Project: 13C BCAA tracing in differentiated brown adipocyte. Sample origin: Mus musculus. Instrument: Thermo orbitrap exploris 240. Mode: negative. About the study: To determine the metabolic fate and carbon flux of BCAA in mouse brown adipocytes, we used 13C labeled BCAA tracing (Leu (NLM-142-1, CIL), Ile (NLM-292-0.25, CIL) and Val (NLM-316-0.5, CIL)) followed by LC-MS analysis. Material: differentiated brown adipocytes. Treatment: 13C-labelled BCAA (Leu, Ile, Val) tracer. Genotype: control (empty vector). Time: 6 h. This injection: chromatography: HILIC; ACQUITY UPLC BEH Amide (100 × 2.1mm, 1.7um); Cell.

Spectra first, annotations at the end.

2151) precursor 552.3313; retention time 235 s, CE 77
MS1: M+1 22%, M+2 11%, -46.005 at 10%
59.0138 = 109 <C2H3O2->
78.9590 = 186 <O3P->
224.0693 = 90 <C7H15NO5P->
255.2329 = 1000 <C16H31O2->
480.3094 = 194 <C23H47NO7P->
2203) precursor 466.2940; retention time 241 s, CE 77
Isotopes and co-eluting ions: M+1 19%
78.9590 = 439 <O3P->
140.0117 = 52 <C2H7NO4P->
196.0380 = 112 <C5H11NO5P->
241.2173 = 43 <C15H29O2->
269.2487 = 1000 <C17H33O2->
2207) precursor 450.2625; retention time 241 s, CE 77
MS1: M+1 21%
78.9590 = 262 <O3P->
140.0117 = 47 <C2H7NO4P->
196.0380 = 104 <C5H11NO5P->
227.2016 = 53 <C14H27O2->
255.2330 = 1000 <C16H31O2->
2375) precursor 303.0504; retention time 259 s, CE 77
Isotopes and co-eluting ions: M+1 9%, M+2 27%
61.9884 = 144
65.9986 = 62 <C3NO->
135.0313 = 733 <C5H3N4O->
267.0737 = 1000 <C10H11N4O5->
2435) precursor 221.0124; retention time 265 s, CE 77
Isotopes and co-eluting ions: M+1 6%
76.9701 = 473 <CHO2S->
94.9807 = 76 <CH3O3S->
130.9807 = 83 <C4H3O3S->
148.9913 = 1000 <C4H5O4S->
221.0124 = 902 <precursor>
2463) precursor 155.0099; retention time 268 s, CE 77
41.9986 = 96 <CNO->
59.0139 = 305 <C2H3O2->
61.9884 = 55
111.0202 = 1000 <C4H3N2O2->
2676) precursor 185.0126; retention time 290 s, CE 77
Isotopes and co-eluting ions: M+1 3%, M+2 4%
61.9884 = 52
78.8868 = 23
79.9574 = 526
80.9652 = 49 <HO3S->
86.8876 = 24
94.9808 = 516 <CH3O3S->
95.9459 = 23
135.9450 = 262
158.0108 = 22
167.0022 = 65 <C4H7O5S->
185.0125 = 1000 <precursor>
2686) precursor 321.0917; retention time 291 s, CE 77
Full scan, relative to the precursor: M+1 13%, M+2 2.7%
57.0379 = 44
61.9884 = 708
87.0360 = 45
99.0452 = 305 <C5H7O2->
113.0359 = 61 <C4H5N2O2->
149.0363 = 45 <C7H5N2O2->
156.0694 = 201 <C10H8N2-•>
157.0771 = 1000 <C10H9N2->
180.0786 = 59
182.1339 = 45
213.1398 = 252 <C14H17N2->
224.0672 = 51
257.1299 = 194 <C15H17N2O2->
300.9323 = 55
2693) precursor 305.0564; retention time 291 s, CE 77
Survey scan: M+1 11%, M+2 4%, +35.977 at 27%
59.0139 = 217 <C2H3O2->
61.9706 = 456
61.9884 = 229
63.9624 = 454
74.0248 = 173 <C2H4NO2->
79.9812 = 453
99.0565 = 216 <C4H7N2O->
113.0357 = 1000 <C4H5N2O2->
137.0722 = 309 <C7H9N2O->
143.0464 = 212 <C5H7N2O3->
149.0353 = 255 <C7H5N2O2->
153.0670 = 344 <C7H9N2O2->
180.0777 = 619 <C8H10N3O2->
224.0676 = 475 <C9H10N3O4->
2714) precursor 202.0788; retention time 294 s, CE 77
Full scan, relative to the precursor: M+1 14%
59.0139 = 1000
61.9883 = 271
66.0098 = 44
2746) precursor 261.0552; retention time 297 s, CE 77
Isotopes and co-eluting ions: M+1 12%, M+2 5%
58.0299 = 329 <C2H4NO->
74.0248 = 842 <C2H4NO2->
87.0565 = 379 <C3H7N2O->
97.0407 = 348 <C4H5N2O->
99.0564 = 438 <C4H7N2O->
112.0405 = 374 <C5H6NO2->
112.0769 = 352 <C6H10NO->
113.0357 = 312 <C4H5N2O2->
140.0719 = 631 <C7H10NO2->
155.0828 = 814 <C7H11N2O2->
165.0670 = 827 <C8H9N2O2->
183.0776 = 1000 <C8H11N2O3->
203.0829 = 864
227.0676 = 624 <C9H11N2O5->
2750) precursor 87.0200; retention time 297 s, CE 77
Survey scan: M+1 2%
41.0033 = 45
41.0145 = 72
41.9985 = 33 <CNO->
43.0189 = 20
43.0302 = 36
44.9166 = 11
55.9269 = 11
59.0139 = 12
87.0200 = 1000 <precursor>
2830) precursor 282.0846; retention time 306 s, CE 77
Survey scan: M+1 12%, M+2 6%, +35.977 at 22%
61.9883 = 210
66.0098 = 109
133.0157 = 136
150.0422 = 1000 <C5H4N5O- from *n1cnc2c(=O)nc(N)[nH]c21>
282.0845 = 136 <precursor>
3159) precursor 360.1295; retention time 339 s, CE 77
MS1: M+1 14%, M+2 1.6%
59.0139 = 148 <C2H3O2->
71.0139 = 99 <C3H3O2->
72.0091 = 42 <C2H2NO2->
89.0244 = 134 <C3H5O3->
101.0245 = 51 <C4H5O3->
113.0245 = 47 <C5H5O3->
119.0351 = 59 <C4H7O4->
119.0503 = 53 <C8H7O->
163.0401 = 158 <C9H7O3->
180.0666 = 1000 <C9H10NO3->
3165) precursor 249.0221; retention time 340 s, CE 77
56.9761 = 82
79.9575 = 435
124.0074 = 1000 <C2H6NO3S->
133.9317 = 82
238.9962 = 76
3167) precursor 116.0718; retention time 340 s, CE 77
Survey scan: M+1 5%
73.0295 = 51 <C3H5O2->
74.0248 = 25 <C2H4NO2->
98.0247 = 6
99.9258 = 20
116.0718 = 1000 <precursor>
3195) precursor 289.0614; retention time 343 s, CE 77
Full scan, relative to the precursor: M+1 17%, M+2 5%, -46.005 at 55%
74.0248 = 333 <C2H4NO2->
97.0407 = 148 <C4H5N2O->
98.0248 = 125 <C4H4NO2->
99.0564 = 259 <C4H7N2O->
113.0357 = 1000 <C4H5N2O2->
123.0564 = 194 <C6H7N2O->
137.0721 = 299 <C7H9N2O->
143.0464 = 208 <C5H7N2O3->
149.0358 = 230 <C7H5N2O2->
153.0670 = 353 <C7H9N2O2->
162.0672 = 219 <C8H8N3O->
180.0778 = 752 <C8H10N3O2->
214.0293 = 163 <C7H8N3O3S->
224.0677 = 466 <C9H10N3O4->
3202) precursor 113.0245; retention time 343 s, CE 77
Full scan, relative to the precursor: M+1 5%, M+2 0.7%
44.9982 = 169 <CHO2->
55.0190 = 138 <C3H3O->
57.0346 = 267 <C3H5O->
68.9958 = 857
84.0217 = 82
85.0295 = 1000 <C4H5O2->
95.0138 = 69 <C5H3O2->
113.0245 = 305 <precursor>
3222) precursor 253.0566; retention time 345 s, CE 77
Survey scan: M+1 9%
72.9931 = 1000 <C2HO3->
3223) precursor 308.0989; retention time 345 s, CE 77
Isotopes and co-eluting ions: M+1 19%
128.0354 = 1000 <C5H6NO3->

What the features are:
2151 (552.3313): The ion is C26H51NO9P-. Class: Glycerophospholipids.
2203 (466.2940): lysophosphatidylethanolamine; LPE 17:0; C22H46NO7P; [M-H]-.
2207 (450.2625): Ion C21H41NO7P-, likely [M-H]- of C21H42NO7P; structure open. Class: Glycerophospholipids.
2375 (303.0504): The ion is C10H12ClN4O5-.
2435 (221.0124): Formula C7H10O6S ([M-H]-), rings plus double bonds: 3. No structure assigned.
2463 (155.0099): Ion C5H3N2O4-, likely [M-H]- of C5H4N2O4; structure open. Class: Diazines. Estimated probability 0.99.
Candidates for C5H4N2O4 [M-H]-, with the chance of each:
- Orotic acid, O=C(O)c1cc(O)nc(O)n1 0.49
- other 0.51
2676 (185.0126): Ion C4H9O6S-, likely [M-H]- of C4H10O6S; structure open.
Candidates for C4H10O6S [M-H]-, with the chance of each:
- O=S(=O)(O)CC(O)C(O)CO (in silico) 0.16
- 2,3-dihydroxypropoxymethanesulfonic acid, O=S(=O)(O)COCC(O)CO 0.06
- O=S(=O)(O)C(CO)C(O)CO (in silico) 0.04
- other 0.74
2686 (321.0917): Ion formula probably C15H17N2O4S-. Estimated probability 0.51.
2693 (305.0564): Ion formula probably C9H13N4O6S-. Estimated probability 0.81.
2714 (202.0788): Unassigned.
2746 (261.0552): Ion C9H13N2O5S-, likely [M-H]- of C9H14N2O5S; structure open. Class: Carboxylic acids and derivatives.
Candidates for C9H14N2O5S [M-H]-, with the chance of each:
- O=CCCC(=O)NC(CS)C(=O)NCC(=O)O (in silico) 0.18
- other 0.82
2750 (87.0200): The ion is C2H3N2O2-. Estimated probability 0.99.
2830 (282.0846): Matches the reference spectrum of Guanosine. Formula C10H13N5O5, ion [M-H]-, structure Nc1nc(=O)c2ncn(C3OC(CO)C(O)C3O)c2[nH]1. Compound class: Purine nucleosides.
3159 (360.1295): Level 4: C15H23NO9 | [M-H]-.
3165 (249.0221): The ion is C4H13N2O6S2-. Another ion of the same compound would help confirm this. Estimated probability 0.97.
3167 (116.0718): Ion C5H10NO2-, likely [M-H]- of C5H11NO2; structure open. Class: Carboxylic acids and derivatives. Estimated probability 0.98.
3195 (289.0614): The ion is C9H13N4O5S-. Class: Carboxylic acids and derivatives. Estimated probability 0.99.
3202 (113.0245): Ion C5H5O3-, likely [M-H]- of C5H6O3; structure open.
Candidates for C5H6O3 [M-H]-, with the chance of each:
- CC1=C(O)C(=O)CO1 0.37
- 2-hydroxypent-2-enedial, O=CCC=C(O)C=O 0.12
- 2-hydroxy-5-methylfuran-3-one, CC1=CC(=O)C(O)O1 0.04
- other 0.47
3222 (253.0566): The ion is C8H13O9-. Estimated probability 0.98.
Candidates, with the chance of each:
- [(2S,3S,4R)-2,3,4,5-tetrahydroxypentyl] 2-oxoacetate, O=CC(=O)OCC(O)C(O)C(O)CO as [M+HCOO]- 0.10
- O=C(O)C(O)OC1C(CO)OC(O)C(O)C1O as [M-H]- 0.05
- other 0.85
3223 (308.0989): Ion C11H18NO9-, likely [M-H]- of C11H19NO9; structure open.
Candidates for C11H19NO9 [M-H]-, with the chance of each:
- NC(CCC(=O)OC1OC(CO)C(O)C(O)C1O)C(=O)O 0.42
- other 0.58
